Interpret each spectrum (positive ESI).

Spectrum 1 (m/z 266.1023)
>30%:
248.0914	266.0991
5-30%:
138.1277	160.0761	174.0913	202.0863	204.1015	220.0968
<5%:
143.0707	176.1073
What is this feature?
C13H16NO5+; most likely C13H15NO5 as [M+H]+. No structure assigned. Confidence 0.88. Retention 1.7 min.
Annotated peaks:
- m/z 143.0707 C7H11O3+
- m/z 160.0761 C10H10NO+
- m/z 174.0913 C11H12NO+
- m/z 202.0863 C12H12NO2+
- m/z 204.1015 C12H14NO2+
- m/z 220.0968 C12H14NO3+
- m/z 248.0914 C13H14NO4+

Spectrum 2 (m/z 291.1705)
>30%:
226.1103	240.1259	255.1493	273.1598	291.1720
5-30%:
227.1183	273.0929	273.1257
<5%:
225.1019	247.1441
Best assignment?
C16H23N2O3+; most likely C16H22N2O3 as [M+H]+. No structure assigned. Confidence 0.78. Retention 2.6 min.
Annotated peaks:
- m/z 226.1103 C14H14N2O+•
- m/z 227.1183 C14H15N2O+
- m/z 240.1259 C15H16N2O+•
- m/z 255.1493 C16H19N2O+
- m/z 273.1598 C16H21N2O2+
- m/z 291.1720 precursor

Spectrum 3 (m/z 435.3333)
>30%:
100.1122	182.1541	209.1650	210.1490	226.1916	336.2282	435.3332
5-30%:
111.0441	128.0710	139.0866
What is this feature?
Ion formula probably C24H43N4O3+. Confidence 0.80. Retention 4.7 min.
Annotated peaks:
- m/z 100.1122 C6H14N+
- m/z 111.0441 C6H7O2+
- m/z 128.0710 C6H10NO2+
- m/z 139.0866 C7H11N2O+
- m/z 182.1541 C11H20NO+
- m/z 209.1650 C12H21N2O+
- m/z 210.1490 C12H20NO2+
- m/z 226.1916 C12H24N3O+
- m/z 336.2282 C18H30N3O3+
- m/z 435.3332 precursor

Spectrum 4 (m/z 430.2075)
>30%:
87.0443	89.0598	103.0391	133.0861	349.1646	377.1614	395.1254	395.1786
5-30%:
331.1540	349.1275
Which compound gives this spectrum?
C20H32NO9+; most likely C20H28O9 as [M+NH4]+. No structure assigned. Confidence 0.93. Retention 5.3 min.
Annotated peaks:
- m/z 87.0443 C4H7O2+
- m/z 89.0598 C4H9O2+
- m/z 103.0391 C4H7O3+
- m/z 133.0861 C6H13O3+
- m/z 331.1540 C19H23O5+
- m/z 349.1275 C18H21O7+
- m/z 349.1646 C19H25O6+

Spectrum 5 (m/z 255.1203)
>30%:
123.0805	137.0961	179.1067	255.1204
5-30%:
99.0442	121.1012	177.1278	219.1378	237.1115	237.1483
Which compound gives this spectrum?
C11H20NaO5+; most likely C11H20O5 as [M+Na]+. No structure assigned. This ion alone may not settle the call. Confidence 0.91. Retention 5.4 min.
Annotated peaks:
- m/z 99.0442 C5H7O2+
- m/z 121.1012 C9H13+
- m/z 123.0805 C8H11O+
- m/z 137.0961 C9H13O+
- m/z 179.1067 C11H15O2+
- m/z 255.1204 precursor

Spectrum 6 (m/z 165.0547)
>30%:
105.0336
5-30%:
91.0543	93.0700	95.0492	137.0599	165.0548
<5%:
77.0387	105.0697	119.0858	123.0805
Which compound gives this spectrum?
Composition C9H9O3+; not identified further. Confidence 1.00. Retention 5.6 min.
Annotated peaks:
- m/z 91.0543 C7H7+
- m/z 93.0700 C7H9+
- m/z 95.0492 C6H7O+
- m/z 105.0336 C7H5O+
- m/z 137.0599 C8H9O2+
- m/z 165.0548 precursor

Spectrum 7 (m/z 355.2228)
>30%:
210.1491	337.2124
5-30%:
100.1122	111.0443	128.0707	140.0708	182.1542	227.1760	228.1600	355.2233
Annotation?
Composition C18H31N2O5+; not identified further. Confidence 0.99. Retention 6.0 min.
Possible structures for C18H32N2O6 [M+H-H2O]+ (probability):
- O=C(O)CCCCC(=O)NCCCCCCNC(=O)CCCCC(=O)O: 18%
- other: 82%
Annotated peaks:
- m/z 100.1122 C6H14N+
- m/z 111.0443 C6H7O2+
- m/z 128.0707 C6H10NO2+
- m/z 140.0708 C7H10NO2+
- m/z 182.1542 C11H20NO+
- m/z 210.1491 C12H20NO2+
- m/z 227.1760 C12H23N2O2+
- m/z 228.1600 C12H22NO3+
- m/z 337.2124 C18H29N2O4+
- m/z 355.2233 precursor

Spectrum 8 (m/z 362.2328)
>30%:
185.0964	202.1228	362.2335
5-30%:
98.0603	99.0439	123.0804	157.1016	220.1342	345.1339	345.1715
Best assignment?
Composition C21H32NO4+; not identified further. Confidence 0.99. Retention 6.3 min.
Annotated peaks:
- m/z 98.0603 C5H8NO+
- m/z 99.0439 C5H7O2+
- m/z 123.0804 C8H11O+
- m/z 157.1016 C12H13+
- m/z 185.0964 C13H13O+
- m/z 202.1228 C13H16NO+
- m/z 220.1342 C13H18NO2+
- m/z 362.2335 precursor

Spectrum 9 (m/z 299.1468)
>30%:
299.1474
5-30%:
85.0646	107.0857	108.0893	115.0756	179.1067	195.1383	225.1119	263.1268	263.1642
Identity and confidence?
C13H24NaO6+; most likely C13H24O6 as [M+Na]+. No structure assigned. This ion alone may not settle the call. Confidence 0.93. Retention 6.6 min.
Annotated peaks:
- m/z 85.0646 C5H9O+
- m/z 107.0857 C8H11+
- m/z 115.0756 C6H11O2+
- m/z 179.1067 C11H15O2+
- m/z 195.1383 C12H19O2+
- m/z 225.1119 C12H17O4+
- m/z 299.1474 precursor

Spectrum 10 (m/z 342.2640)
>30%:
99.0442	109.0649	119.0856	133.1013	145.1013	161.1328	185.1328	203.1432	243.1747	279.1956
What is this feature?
Ion formula probably C19H36NO4+. Confidence 0.52. Retention 6.9 min.
Annotated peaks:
- m/z 99.0442 C5H7O2+
- m/z 109.0649 C7H9O+
- m/z 119.0856 C9H11+
- m/z 133.1013 C10H13+
- m/z 145.1013 C11H13+
- m/z 161.1328 C12H17+
- m/z 185.1328 C14H17+
- m/z 243.1747 C17H23O+
- m/z 279.1956 C17H27O3+

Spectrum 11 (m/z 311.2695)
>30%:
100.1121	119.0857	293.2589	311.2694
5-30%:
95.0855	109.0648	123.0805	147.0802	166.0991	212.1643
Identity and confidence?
Composition C18H35N2O2+; not identified further. Confidence 0.99. Retention 7.2 min.
Annotated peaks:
- m/z 95.0855 C7H11+
- m/z 100.1121 C6H14N+
- m/z 109.0648 C7H9O+
- m/z 119.0857 C9H11+
- m/z 123.0805 C8H11O+
- m/z 147.0802 C10H11O+
- m/z 166.0991 C10H14O2+•
- m/z 212.1643 C12H22NO2+
- m/z 293.2589 C18H33N2O+
- m/z 311.2694 precursor

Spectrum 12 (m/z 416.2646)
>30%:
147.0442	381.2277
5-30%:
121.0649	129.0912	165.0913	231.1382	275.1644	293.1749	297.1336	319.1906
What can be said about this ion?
C21H38NO7+; most likely C21H34O7 as [M+NH4]+. No structure assigned. Likely class: Organooxygen compounds. Confidence 0.97. Retention 7.7 min.
Annotated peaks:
- m/z 121.0649 C8H9O+
- m/z 129.0912 C7H13O2+
- m/z 147.0442 C9H7O2+
- m/z 165.0913 C10H13O2+
- m/z 319.1906 C19H27O4+
- m/z 381.2277 C21H33O6+

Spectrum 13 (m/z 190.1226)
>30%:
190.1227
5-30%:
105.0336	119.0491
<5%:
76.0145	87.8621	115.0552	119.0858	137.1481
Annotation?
Composition C12H16NO+; not identified further. Confidence 1.00. Retention 8.0 min.
Annotated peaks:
- m/z 105.0336 C7H5O+
- m/z 115.0552 C9H7+
- m/z 119.0491 C8H7O+
- m/z 119.0858 C9H11+
- m/z 190.1227 precursor

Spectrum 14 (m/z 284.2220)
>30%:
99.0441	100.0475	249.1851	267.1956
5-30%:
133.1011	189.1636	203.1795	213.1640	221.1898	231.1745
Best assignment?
Composition C16H30NO3+; not identified further. Confidence 1.00. Retention 8.3 min.
Annotated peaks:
- m/z 99.0441 C5H7O2+
- m/z 133.1011 C10H13+
- m/z 189.1636 C14H21+
- m/z 203.1795 C15H23+
- m/z 213.1640 C16H21+
- m/z 221.1898 C15H25O+
- m/z 231.1745 C16H23O+
- m/z 249.1851 C16H25O2+
- m/z 267.1956 C16H27O3+

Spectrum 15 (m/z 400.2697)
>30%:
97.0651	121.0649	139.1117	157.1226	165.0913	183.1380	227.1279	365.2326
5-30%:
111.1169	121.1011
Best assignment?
Composition C21H38NO6+; not identified further. Confidence 0.99. Retention 8.9 min.
Annotated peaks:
- m/z 97.0651 C6H9O+
- m/z 111.1169 C8H15+
- m/z 121.0649 C8H9O+
- m/z 121.1011 C9H13+
- m/z 139.1117 C9H15O+
- m/z 157.1226 C9H17O2+
- m/z 165.0913 C10H13O2+
- m/z 183.1380 C11H19O2+
- m/z 227.1279 C12H19O4+
- m/z 365.2326 C21H33O5+

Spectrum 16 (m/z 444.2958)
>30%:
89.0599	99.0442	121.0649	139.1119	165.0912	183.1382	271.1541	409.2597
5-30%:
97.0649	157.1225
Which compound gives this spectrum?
C23H42NO7+; most likely C23H38O7 as [M+NH4]+. No structure assigned. Confidence 0.99. Retention 9.0 min.
Annotated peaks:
- m/z 89.0599 C4H9O2+
- m/z 97.0649 C6H9O+
- m/z 99.0442 C5H7O2+
- m/z 121.0649 C8H9O+
- m/z 139.1119 C9H15O+
- m/z 157.1225 C9H17O2+
- m/z 165.0912 C10H13O2+
- m/z 183.1382 C11H19O2+
- m/z 271.1541 C14H23O5+
- m/z 409.2597 C23H37O6+

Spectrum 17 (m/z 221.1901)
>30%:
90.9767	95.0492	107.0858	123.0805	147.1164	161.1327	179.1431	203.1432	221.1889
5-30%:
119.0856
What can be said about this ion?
Composition C15H25O+; not identified further. Confidence 1.00. Retention 9.1 min.
Annotated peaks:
- m/z 95.0492 C6H7O+
- m/z 107.0858 C8H11+
- m/z 119.0856 C9H11+
- m/z 123.0805 C8H11O+
- m/z 147.1164 C11H15+
- m/z 161.1327 C12H17+
- m/z 179.1431 C12H19O+
- m/z 221.1889 precursor

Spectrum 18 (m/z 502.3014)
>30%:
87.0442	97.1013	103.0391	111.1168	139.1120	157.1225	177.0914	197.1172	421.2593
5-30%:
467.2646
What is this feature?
C25H44NO9+; most likely C25H40O9 as [M+NH4]+. No structure assigned. Confidence 0.93. Retention 9.1 min.
Annotated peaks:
- m/z 87.0442 C4H7O2+
- m/z 97.1013 C7H13+
- m/z 103.0391 C4H7O3+
- m/z 111.1168 C8H15+
- m/z 139.1120 C9H15O+
- m/z 157.1225 C9H17O2+
- m/z 177.0914 C11H13O2+
- m/z 197.1172 C11H17O3+
- m/z 421.2593 C24H37O6+
- m/z 467.2646 C25H39O8+

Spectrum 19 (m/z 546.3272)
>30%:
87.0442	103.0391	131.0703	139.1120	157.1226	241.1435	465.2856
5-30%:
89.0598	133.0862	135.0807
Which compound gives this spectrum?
C27H48NO10+; most likely C27H44O10 as [M+NH4]+. No structure assigned. Confidence 0.96. Retention 9.2 min.
Annotated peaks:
- m/z 87.0442 C4H7O2+
- m/z 89.0598 C4H9O2+
- m/z 103.0391 C4H7O3+
- m/z 131.0703 C6H11O3+
- m/z 133.0862 C6H13O3+
- m/z 135.0807 C9H11O+
- m/z 139.1120 C9H15O+
- m/z 157.1226 C9H17O2+
- m/z 241.1435 C13H21O4+
- m/z 465.2856 C26H41O7+

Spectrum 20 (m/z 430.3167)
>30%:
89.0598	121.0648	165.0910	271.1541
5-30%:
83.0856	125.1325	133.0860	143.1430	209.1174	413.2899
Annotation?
Composition C23H44NO6+; not identified further. Confidence 1.00. Retention 9.2 min.
Annotated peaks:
- m/z 83.0856 C6H11+
- m/z 121.0648 C8H9O+
- m/z 125.1325 C9H17+
- m/z 143.1430 C9H19O+
- m/z 165.0910 C10H13O2+
- m/z 209.1174 C12H17O3+
- m/z 271.1541 C14H23O5+
- m/z 413.2899 C23H41O6+

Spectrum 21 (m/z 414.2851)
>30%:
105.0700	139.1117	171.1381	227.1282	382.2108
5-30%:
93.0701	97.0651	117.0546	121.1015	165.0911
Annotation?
C22H40NO6+; most likely C22H36O6 as [M+NH4]+. No structure assigned. Confidence 0.93. Retention 10.0 min.
Annotated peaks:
- m/z 93.0701 C7H9+
- m/z 97.0651 C6H9O+
- m/z 105.0700 C8H9+
- m/z 117.0546 C5H9O3+
- m/z 121.1015 C9H13+
- m/z 139.1117 C9H15O+
- m/z 165.0911 C10H13O2+
- m/z 171.1381 C10H19O2+
- m/z 227.1282 C12H19O4+

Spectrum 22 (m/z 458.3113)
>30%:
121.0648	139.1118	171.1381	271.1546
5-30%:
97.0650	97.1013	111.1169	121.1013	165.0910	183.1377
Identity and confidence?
C24H44NO7+; most likely C24H40O7 as [M+NH4]+. No structure assigned. Confidence 0.97. Retention 10.0 min.
Annotated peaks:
- m/z 97.0650 C6H9O+
- m/z 97.1013 C7H13+
- m/z 111.1169 C8H15+
- m/z 121.0648 C8H9O+
- m/z 121.1013 C9H13+
- m/z 139.1118 C9H15O+
- m/z 165.0910 C10H13O2+
- m/z 171.1381 C10H19O2+
- m/z 183.1377 C11H19O2+
- m/z 271.1546 C14H23O5+

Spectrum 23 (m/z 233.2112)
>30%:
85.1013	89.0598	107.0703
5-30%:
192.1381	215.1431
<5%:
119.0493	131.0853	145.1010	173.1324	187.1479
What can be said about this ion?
C13H29O3+; most likely C13H28O3 as [M+H]+. No structure assigned. Confidence 0.99. Retention 10.1 min.
Possible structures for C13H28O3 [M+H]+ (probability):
- 2-(2-nonoxyethoxy)ethanol, CCCCCCCCCOCCOCCO: 27%
- 2-[2-(7-methyloctoxy)ethoxy]ethanol, CC(C)CCCCCCOCCOCCO: 10%
- other: 63%
Annotated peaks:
- m/z 85.1013 C6H13+
- m/z 107.0703 C4H11O3+

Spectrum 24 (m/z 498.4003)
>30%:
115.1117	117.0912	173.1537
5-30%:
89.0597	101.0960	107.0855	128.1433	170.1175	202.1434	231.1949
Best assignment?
Composition C25H56NO8+; not identified further. Likely class: Organooxygen compounds. Confidence 0.96. Retention 10.4 min.
Annotated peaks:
- m/z 89.0597 C4H9O2+
- m/z 101.0960 C6H13O+
- m/z 107.0855 C8H11+
- m/z 115.1117 C7H15O+
- m/z 117.0912 C6H13O2+
- m/z 170.1175 C9H16NO2+
- m/z 173.1537 C10H21O2+
- m/z 202.1434 C10H20NO3+
- m/z 231.1949 C13H27O3+

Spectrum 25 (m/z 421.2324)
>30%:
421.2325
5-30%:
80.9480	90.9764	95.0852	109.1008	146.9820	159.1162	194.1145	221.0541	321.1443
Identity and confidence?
Tri(butoxyethyl)phosphate, CCCCOCCOP(=O)(OCCOCCCC)OCCOCCCC; C18H39O7P, [M+Na]+. No standard was run. Confidence 0.93. Retention 10.5 min.
Possible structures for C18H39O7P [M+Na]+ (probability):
- Tri(butoxyethyl)phosphate, CCCCOCCOP(=O)(OCCOCCCC)OCCOCCCC: 93%
- other: 7%
Annotated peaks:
- m/z 95.0852 C7H11+
- m/z 109.1008 C8H13+
- m/z 146.9820 C2H5NaO4P+
- m/z 159.1162 C12H15+
- m/z 321.1443 C12H27NaO6P+
- m/z 421.2325 precursor

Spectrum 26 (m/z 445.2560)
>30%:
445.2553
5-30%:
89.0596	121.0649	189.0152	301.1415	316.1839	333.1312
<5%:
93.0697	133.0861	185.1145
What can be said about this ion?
C24H38NaO6+; most likely C24H38O6 as [M+Na]+. No structure assigned. Confidence 0.98. Retention 10.5 min.
Annotated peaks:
- m/z 93.0697 C7H9+
- m/z 121.0649 C8H9O+
- m/z 185.1145 C8H18NaO3+
- m/z 189.0152 C8H6NaO4+
- m/z 301.1415 C16H22NaO4+
- m/z 333.1312 C16H22NaO6+
- m/z 445.2553 precursor

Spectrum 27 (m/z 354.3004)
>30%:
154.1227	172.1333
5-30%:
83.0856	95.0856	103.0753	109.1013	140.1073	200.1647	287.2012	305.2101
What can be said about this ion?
Composition C21H40NO3+; not identified further. Confidence 1.00. Retention 10.7 min.
Possible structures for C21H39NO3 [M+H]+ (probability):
- 2-[1-[(dodecanoylamino)methyl]cyclohexyl]acetic acid, CCCCCCCCCCCC(=O)NCC1(CC(=O)O)CCCCC1: 10%
- other: 90%
Annotated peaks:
- m/z 83.0856 C6H11+
- m/z 95.0856 C7H11+
- m/z 103.0753 C5H11O2+
- m/z 109.1013 C8H13+
- m/z 140.1073 C8H14NO+
- m/z 154.1227 C9H16NO+
- m/z 172.1333 C9H18NO2+
- m/z 200.1647 C11H22NO2+

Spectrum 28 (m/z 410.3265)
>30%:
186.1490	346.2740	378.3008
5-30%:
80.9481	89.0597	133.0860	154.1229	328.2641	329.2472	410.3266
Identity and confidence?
C24H44NO4+; most likely C24H43NO4 as [M+H]+. No structure assigned. Confidence 0.92. Retention 10.8 min.
Annotated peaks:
- m/z 154.1229 C9H16NO+
- m/z 186.1490 C10H20NO2+
- m/z 328.2641 C22H34NO+
- m/z 329.2472 C22H33O2+
- m/z 346.2740 C22H36NO2+
- m/z 378.3008 C23H40NO3+
- m/z 410.3266 precursor

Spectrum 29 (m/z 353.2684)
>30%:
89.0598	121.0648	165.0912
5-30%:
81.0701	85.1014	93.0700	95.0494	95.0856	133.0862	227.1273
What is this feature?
C21H37O4+; most likely C21H36O4 as [M+H]+. No structure assigned. Confidence 0.97. Retention 10.8 min.
Possible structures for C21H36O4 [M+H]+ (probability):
- 2-[2-[2-(4-nonylphenoxy)ethoxy]ethoxy]ethanol, CCCCCCCCCc1ccc(OCCOCCOCCO)cc1: 20%
- other: 80%
Annotated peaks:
- m/z 81.0701 C6H9+
- m/z 85.1014 C6H13+
- m/z 93.0700 C7H9+
- m/z 95.0494 C6H7O+
- m/z 95.0856 C7H11+
- m/z 121.0648 C8H9O+
- m/z 165.0912 C10H13O2+
- m/z 227.1273 C12H19O4+

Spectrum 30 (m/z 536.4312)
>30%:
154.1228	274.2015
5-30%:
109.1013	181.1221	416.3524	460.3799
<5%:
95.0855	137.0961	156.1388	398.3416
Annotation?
Composition C32H58NO5+; not identified further. Confidence 0.99. Retention 11.6 min.
Annotated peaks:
- m/z 95.0855 C7H11+
- m/z 109.1013 C8H13+
- m/z 137.0961 C9H13O+
- m/z 154.1228 C9H16NO+
- m/z 181.1221 C11H17O2+
- m/z 274.2015 C14H28NO4+
- m/z 416.3524 C27H46NO2+
- m/z 460.3799 C29H50NO3+

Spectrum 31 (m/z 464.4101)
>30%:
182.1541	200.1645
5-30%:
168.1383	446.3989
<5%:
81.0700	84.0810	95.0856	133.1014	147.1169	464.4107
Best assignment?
Composition C29H54NO3+; not identified further. Confidence 0.91. Retention 11.9 min.
Annotated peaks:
- m/z 168.1383 C10H18NO+
- m/z 182.1541 C11H20NO+
- m/z 200.1645 C11H22NO2+
- m/z 446.3989 C29H52NO2+
- m/z 464.4107 precursor

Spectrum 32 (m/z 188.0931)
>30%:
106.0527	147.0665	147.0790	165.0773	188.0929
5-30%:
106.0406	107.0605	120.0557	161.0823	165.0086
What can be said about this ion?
Composition C9H10N5+; not identified further. Confidence 0.98. Retention 12.9 min.
Annotated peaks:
- m/z 106.0406 C5H4N3+
- m/z 106.0527 C6H6N2+•
- m/z 107.0605 C6H7N2+
- m/z 120.0557 C6H6N3+
- m/z 147.0665 C7H7N4+
- m/z 147.0790 C8H9N3+•
- m/z 161.0823 C8H9N4+
- m/z 188.0929 precursor

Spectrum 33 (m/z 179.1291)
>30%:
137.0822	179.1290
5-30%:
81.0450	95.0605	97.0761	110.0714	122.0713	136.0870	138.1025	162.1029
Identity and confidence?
Composition C9H15N4+; not identified further. Confidence 0.99. Retention 12.9 min.
Annotated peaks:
- m/z 81.0450 C4H5N2+
- m/z 95.0605 C5H7N2+
- m/z 97.0761 C5H9N2+
- m/z 110.0714 C5H8N3+
- m/z 122.0713 C6H8N3+
- m/z 136.0870 C7H10N3+
- m/z 137.0822 C6H9N4+
- m/z 138.1025 C7H12N3+
- m/z 162.1029 C9H12N3+
- m/z 179.1290 precursor

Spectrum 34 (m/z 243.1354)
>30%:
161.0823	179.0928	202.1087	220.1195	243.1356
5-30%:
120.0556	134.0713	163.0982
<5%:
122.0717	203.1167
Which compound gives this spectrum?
Composition C12H15N6+; not identified further. This ion alone may not settle the call. Confidence 0.97. Retention 13.0 min.
Annotated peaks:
- m/z 120.0556 C6H6N3+
- m/z 134.0713 C7H8N3+
- m/z 161.0823 C8H9N4+
- m/z 163.0982 C8H11N4+
- m/z 202.1087 C10H12N5+
- m/z 243.1356 precursor

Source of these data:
Source given for the study: environmental samples
Instrument: Q Exactive
Study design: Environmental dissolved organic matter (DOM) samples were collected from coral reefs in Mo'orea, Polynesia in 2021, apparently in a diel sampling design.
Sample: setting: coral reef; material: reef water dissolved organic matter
Study: Moorea2021 Diel PearlJam Recharge
